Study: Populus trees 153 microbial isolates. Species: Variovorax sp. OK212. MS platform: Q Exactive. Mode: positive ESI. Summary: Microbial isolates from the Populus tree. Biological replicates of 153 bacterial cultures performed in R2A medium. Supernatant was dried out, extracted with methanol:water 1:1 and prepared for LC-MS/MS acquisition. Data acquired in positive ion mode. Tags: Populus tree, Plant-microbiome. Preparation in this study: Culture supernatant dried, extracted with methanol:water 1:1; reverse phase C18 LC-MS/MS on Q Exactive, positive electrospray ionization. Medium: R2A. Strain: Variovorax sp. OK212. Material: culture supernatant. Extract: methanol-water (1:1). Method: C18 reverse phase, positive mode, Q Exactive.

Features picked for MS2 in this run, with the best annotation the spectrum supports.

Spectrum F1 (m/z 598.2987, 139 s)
short [0-5%]: 110.0714 [C5H8N3+]	244.1290 [C10H18N3O4+]	245.1284 [C14H17N2O2+]	405.2252 [C19H29N6O4+ (loss of C10H11NO3)]	433.2198 [C20H29N6O5+ (loss of C9H11NO2)]
medium [5-20%]: 120.0809	129.1024	277.1185 [C14H17N2O4+]	304.1772 [C15H22N5O2+]	416.1937 [C20H26N5O5+ (loss of C9H14N2O2)]	434.2030 [C20H28N5O6+ (loss of C9H12N2O)]
tall [20-100%]: 287.1505 [C15H19N4O2+]	451.2304 [C20H31N6O6+ (loss of C9H9NO)]	598.2989 [precursor]
What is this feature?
Ion C29H40N7O7+, likely [M+H]+ of C29H39N7O7; structure open.
Candidates for C29H39N7O7 [M+H]+, with the chance of each: N=C(N)NCCCC(NC(=O)C(N)Cc1ccccc1)C(=O)NC(CCC(=O)O)C(=O)NC(Cc1ccccc1)C(=O)O (in silico) 0.17 | other 0.83

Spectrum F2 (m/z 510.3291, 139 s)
short [0-5%]: 120.0810	136.0759 [C8H10NO+]	171.1494 [C9H19N2O+]	263.1393	411.2508
medium [5-20%]: 110.0715 [C5H8N3+]	116.0707 [C5H10NO2+]	129.1023	197.1286 [C10H17N2O2+]	199.1443 [C10H19N2O2+]	214.1272	312.1919 [C15H26N3O4+ (loss of C10H18N2O2)]	410.2482
tall [20-100%]: 213.1236 [C10H17N2O3+]
Best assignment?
Ion C25H44N5O6+, likely [M+H]+ of C25H43N5O6; structure open. Class: Polypeptides.
Candidates for C25H43N5O6 [M+H]+, with the chance of each: CC(C)C(N)C(=O)NC(C(=O)NC(C(=O)N1CCCC1C(=O)N1CCCC1C(=O)O)C(C)C)C(C)C 0.49 | CC(C)C(N)C(=O)NC(C(=O)N1CCCC1C(=O)NC(C(=O)N1CCCC1C(=O)O)C(C)C)C(C)C 0.03 | other 0.48

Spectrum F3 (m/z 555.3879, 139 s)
medium [5-20%]: 101.1074 [C5H13N2+]	110.0715 [C5H8N3+]	120.0809	210.1604 [C11H20N3O+]	211.1441 [C11H19N2O2+]	313.2600 [C16H33N4O2+]
tall [20-100%]: 129.1023	197.1650 [C11H21N2O+]	215.1394 [C10H19N2O3+]	245.1136 [C10H17N2O5+]	323.2446 [C17H31N4O2+]	328.2235 [C16H30N3O4+]	341.2552 [C17H33N4O3+]	555.3887 [precursor]
Annotation?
Ion C27H51N6O6+, likely [M+H]+ of C27H50N6O6; structure open.

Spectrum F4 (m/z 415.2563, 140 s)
medium [5-20%]: 397.2448 [C19H33N4O5+ (loss of H2O)]
tall [20-100%]: 103.0390 [C4H7O3+]	110.0714 [C5H8N3+]	120.0809	129.1023	169.1337 [C9H17N2O+]	171.1130 [C8H15N2O2+]	197.1286 [C10H17N2O2+]	199.1078 [C9H15N2O3+]	207.1131 [C11H15N2O2+]	217.1549 [C10H21N2O3+ (loss of C9H14N2O3)]	298.1765 [C14H24N3O4+ (loss of C5H11NO2)]	314.2076 [C15H28N3O4+ (loss of C4H7NO2)]	415.2553 [precursor]
What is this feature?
Ion C19H35N4O6+, likely [M+H]+ of C19H34N4O6; structure open.

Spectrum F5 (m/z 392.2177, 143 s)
medium [5-20%]: 120.0809	136.0758 [C8H10NO+]	166.0865 [C9H12NO2+]	230.1586	233.1288 [C13H17N2O2+ (loss of C7H13NO3)]
tall [20-100%]: 112.0758 [C6H10NO+]	229.1549 [C11H21N2O3+ (loss of C9H9NO2)]	271.1655 [C13H23N2O4+ (loss of C7H7NO)]	272.1690	279.1342 [C14H19N2O4+ (loss of C6H11NO)]	311.0691	329.0797	355.1867	356.1901
Best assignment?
Ion C20H30N3O5+, likely [M+H]+ of C20H29N3O5; structure open.

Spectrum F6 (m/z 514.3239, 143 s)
medium [5-20%]: 169.1337 [C9H17N2O+]	217.1549 [C10H21N2O3+]	280.1658 [C14H22N3O3+]	296.1971 [C15H26N3O3+]	369.2500 [C18H33N4O4+ (loss of C6H11NO3)]	413.2761 [C20H37N4O5+ (loss of C4H7NO2)]	514.3244 [precursor]
tall [20-100%]: 171.1129 [C8H15N2O2+]	171.1493 [C9H19N2O+]	197.1286 [C10H17N2O2+]	199.1078 [C9H15N2O3+]	199.1441 [C10H19N2O2+]	298.1764 [C14H24N3O4+]	397.2449 [C19H33N4O5+ (loss of C5H11NO2)]
Annotation?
Ion C24H44N5O7+, likely [M+H]+ of C24H43N5O7; structure open.
Candidates for C24H43N5O7 [M+H]+, with the chance of each: CC(C)C(NC(=O)C(NC(=O)C(NC(=O)C1CCCN1C(=O)C(N)C(C)O)C(C)C)C(C)C)C(=O)O (in silico) 0.11 | other 0.89

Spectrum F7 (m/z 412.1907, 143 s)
short [0-5%]: 110.0714 [C5H8N3+]	116.0707	136.0758	155.1181	293.1476
medium [5-20%]: 120.0809	129.1023	167.0897	230.0849 [C10H16NO3S+ (loss of C9H14N2O2)]	247.1114	249.1237 [C13H17N2O3+ (loss of C6H13NO2S)]	313.1220 [C14H21N2O4S+ (loss of C5H9NO)]	348.1922 [C18H26N3O4+ (loss of CH4OS)]
tall [20-100%]: 166.0865 [C9H12NO2+]
Annotation?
Ion C19H30N3O5S+, likely [M+H]+ of C19H29N3O5S; structure open. Class: Polypeptides.
Candidates for C19H29N3O5S [M+H]+, with the chance of each: CC(C)C(N)C(=O)NC(CCS(C)=O)C(=O)NC(Cc1ccccc1)C(=O)O (in silico) 0.10 | other 0.90

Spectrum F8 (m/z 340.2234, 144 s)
short [0-5%]: 154.1420	181.0975	182.1370	209.0925
medium [5-20%]: 210.1321
tall [20-100%]: 153.1387 [C9H17N2+ (loss of C8H13NO4)]	181.1336 [C10H17N2O+ (loss of C7H13NO3)]	209.1286 [C11H17N2O2+ (loss of C6H13NO2)]	243.1705 [C12H23N2O3+ (loss of C5H7NO)]	340.2233 [precursor]
Which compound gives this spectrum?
Ion C17H30N3O4+, likely [M+H]+ of C17H29N3O4; structure open.

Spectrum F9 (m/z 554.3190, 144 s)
short [0-5%]: 197.1286	344.1820 [C15H26N3O6+]
medium [5-20%]: 183.1494 [C10H19N2O+]	246.1172	310.2128 [C16H28N3O3+]	554.3192 [precursor]
tall [20-100%]: 211.1443 [C11H19N2O2+]	245.1135 [C10H17N2O5+]
Best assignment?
Ion C26H44N5O8+, likely [M+H]+ of C26H43N5O8; structure open.
Candidates for C26H43N5O8 [M+H]+, with the chance of each: CC(C)CC(N)C(=O)N1CCCC1C(=O)NC(C(=O)N1CCCC1C(=O)NC(CCC(=O)O)C(=O)O)C(C)C (in silico) 0.09 | CCC(C)C(N)C(=O)N1CCCC1C(=O)NC(C(=O)N1CCCC1C(=O)NC(CCC(=O)O)C(=O)O)C(C)C (in silico) 0.03 | other 0.88

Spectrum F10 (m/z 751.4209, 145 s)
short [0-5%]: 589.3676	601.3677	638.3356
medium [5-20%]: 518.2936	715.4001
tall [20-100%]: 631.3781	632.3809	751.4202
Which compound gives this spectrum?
Unknown.

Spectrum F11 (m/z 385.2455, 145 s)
medium [5-20%]: 116.0707 [C5H10NO2+]	129.1023	150.0586	155.0817 [C7H11N2O2+]	162.0915 [C10H12NO+]	169.1337 [C9H17N2O+]	197.1286 [C10H17N2O2+ (loss of C8H16N2O3)]	229.1550 [C11H21N2O3+ (loss of C7H12N2O2)]	235.1082	385.2444 [precursor]
tall [20-100%]: 120.0809	207.1131 [C11H15N2O2+ (loss of C7H18N2O3)]	208.1166	286.1765 [C13H24N3O4+ (loss of C5H9NO)]
Which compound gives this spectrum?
Ion C18H33N4O5+, likely [M+H]+ of C18H32N4O5; structure open. Class: Polypeptides.

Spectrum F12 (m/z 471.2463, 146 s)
short [0-5%]: 120.0809
medium [5-20%]: 102.0551 [C4H8NO2+]	129.1023	130.0500 [C5H8NO3+]	183.1494 [C10H19N2O+]	197.1286 [C10H17N2O2+]	211.1443 [C11H19N2O2+]	225.1236 [C11H17N2O3+]	229.1186 [C10H17N2O4+]	229.1549 [C11H21N2O3+]	296.1972 [C15H26N3O3+ (loss of C6H9NO5)]	324.1920 [C16H26N3O4+ (loss of C5H9NO4)]
tall [20-100%]: 148.0606 [C5H10NO4+]	247.1292 [C10H19N2O5+]
Which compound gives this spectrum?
Ion C21H35N4O8+, likely [M+H]+ of C21H34N4O8; structure open.

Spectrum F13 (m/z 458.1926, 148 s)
medium [5-20%]: 110.0714 [C5H8N3+]	183.1495 [C10H19N2O+]	197.1287 [C10H17N2O2+]	211.1445 [C11H19N2O2+]	227.1030 [C10H15N2O4+]	284.1478	299.1589	311.1240 [C14H19N2O6+ (loss of C9H9NO)]
tall [20-100%]: 120.0809	129.1023	136.0759 [C8H10NO+]	229.1550 [C11H21N2O3+]	283.1445 [C17H19N2O2+ (loss of C6H9NO5)]	298.1554 [C17H20N3O2+ (loss of C6H8O5)]
What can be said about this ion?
Ion C23H28N3O7+, likely [M+H]+ of C23H27N3O7; structure open.
Candidates for C23H27N3O7 [M+H]+, with the chance of each: Phe-Tyr-Glu, NC(Cc1ccccc1)C(=O)NC(Cc1ccc(O)cc1)C(=O)NC(CCC(=O)O)C(=O)O 0.44 | Tyr-Phe-Glu, NC(Cc1ccc(O)cc1)C(=O)NC(Cc1ccccc1)C(=O)NC(CCC(=O)O)C(=O)O 0.05 | other 0.51

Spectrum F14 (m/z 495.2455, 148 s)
short [0-5%]: 120.0809	140.0707	168.0657	185.0922
medium [5-20%]: 166.0864 [C9H12NO2+]	232.1015	330.1662 [C14H24N3O6+ (loss of C9H11NO2)]
tall [20-100%]: 203.1027 [C8H15N2O4+]	231.0978 [C9H15N2O5+]	265.1549 [C14H21N2O3+]
Annotation?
Ion C23H35N4O8+, likely [M+H]+ of C23H34N4O8; structure open.
Candidates for C23H34N4O8 [M+H]+, with the chance of each: CC(C)C(NC(=O)C(CCC(=O)O)NC(=O)C(N)C(C)O)C(=O)NC(Cc1ccccc1)C(=O)O (in silico) 0.17 | other 0.83

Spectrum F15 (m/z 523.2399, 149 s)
medium [5-20%]: 183.1130 [C9H15N2O2+]	199.1078 [C9H15N2O3+]	227.1028 [C10H15N2O4+]	410.1569 [C18H24N3O8+ (loss of C6H11NO)]
tall [20-100%]: 120.0809	129.1023	136.0759 [C8H10NO+]	166.0865 [C9H12NO2+]	201.1236 [C9H17N2O3+]	217.0823 [C8H13N2O5+]	229.1186 [C10H17N2O4+]	231.1132 [C13H15N2O2+]	245.0771 [C9H13N2O6+]	277.1187 [C14H17N2O4+]
Identity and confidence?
Ion C24H35N4O9+, likely [M+H]+ of C24H34N4O9; structure open.

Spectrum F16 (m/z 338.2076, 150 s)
medium [5-20%]: 128.0706 [C6H10NO2+]	168.1577	196.1527	224.1479	241.1548 [C12H21N2O3+ (loss of C5H7NO)]	338.2075 [precursor]
tall [20-100%]: 167.1544 [C10H19N2+ (loss of C7H9NO4)]	195.1493 [C11H19N2O+ (loss of C6H9NO3)]	223.1443 [C12H19N2O2+ (loss of C5H9NO2)]
What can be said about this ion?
Ion C17H28N3O4+, likely [M+H]+ of C17H27N3O4; structure open.

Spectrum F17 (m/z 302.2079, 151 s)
short [0-5%]: 144.1213	159.0919	181.1700	285.1235
medium [5-20%]: 132.1020 [C6H14NO2+ (loss of C8H14N2O2)]	171.1130 [C8H15N2O2+ (loss of C6H13NO2)]	255.1705 [C13H23N2O3+ (loss of CH5NO)]	256.1741	284.1396
tall [20-100%]: 143.1180 [C7H15N2O+ (loss of C7H13NO3)]
What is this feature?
Ion C14H28N3O4+, likely [M+H]+ of C14H27N3O4; structure open.
Candidates for C14H27N3O4 [M+H]+, with the chance of each: Gly-Leu-Leu, CC(C)CC(NC(=O)C(CC(C)C)NC(=O)CN)C(=O)O 0.07 | Gly-Leu-Ile, CCC(C)C(NC(=O)C(CC(C)C)NC(=O)CN)C(=O)O 0.06 | CC(C)CC(N)C(=O)NCC(=O)NC(CC(C)C)C(=O)O 0.05 | other 0.82

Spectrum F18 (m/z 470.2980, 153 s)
short [0-5%]: 130.1057	229.1548	243.1706 [C12H23N2O3+]	339.2032 [C16H27N4O4+ (loss of C6H13NO2)]
medium [5-20%]: 260.1972 [C12H26N3O3+]	357.2136 [C16H29N4O5+ (loss of C6H11NO)]	452.2870 [C22H38N5O5+ (loss of H2O)]
tall [20-100%]: 129.1023	470.2977 [precursor]
Which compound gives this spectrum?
The ion is C22H40N5O6+.

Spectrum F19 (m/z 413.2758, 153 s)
medium [5-20%]: 110.0714 [C5H8N3+]	116.0708 [C5H10NO2+]	120.0808	132.1020 [C6H14NO2+]	166.0865 [C9H12NO2+]	183.1494 [C10H19N2O+]	198.0764 [C9H12NO4+]	211.1445 [C11H19N2O2+]	300.2032
tall [20-100%]: 129.1023	169.1338 [C9H17N2O+]	197.1286 [C10H17N2O2+]	217.1550 [C10H21N2O3+ (loss of C10H16N2O2)]	296.1971 [C15H26N3O3+ (loss of C5H11NO2)]
Which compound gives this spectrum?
Ion C20H37N4O5+, likely [M+H]+ of C20H36N4O5; structure open.

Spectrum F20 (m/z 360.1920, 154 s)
medium [5-20%]: 116.0707 [C5H10NO2+]	120.0809	132.1021 [C6H14NO2+]	183.1131 [C9H15N2O2+ (loss of C10H11NO2)]	215.1393 [C10H19N2O3+ (loss of C9H7NO)]	229.1551 [C11H21N2O3+ (loss of C8H5NO)]	360.1925 [precursor]
tall [20-100%]: 201.1235 [C9H17N2O3+ (loss of C10H9NO)]	213.1236 [C10H17N2O3+ (loss of C9H9NO)]	217.1339 [C13H17N2O+ (loss of C6H9NO3)]	229.1186 [C10H17N2O4+ (loss of C9H9N)]	245.1288 [C14H17N2O2+ (loss of C5H9NO2)]	247.1291	263.1394 [C14H19N2O3+ (loss of C5H7NO)]
What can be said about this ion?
Ion C19H26N3O4+, likely [M+H]+ of C19H25N3O4; structure open. Class: Polypeptides.
Candidates for C19H25N3O4 [M+H]+, with the chance of each: Pro-Phe-Pro, O=C(NC(Cc1ccccc1)C(=O)N1CCCC1C(=O)O)C1CCCN1 0.46 | Phe-Pro-Pro, NC(Cc1ccccc1)C(=O)N1CCCC1C(=O)N1CCCC1C(=O)O 0.19 | other 0.35
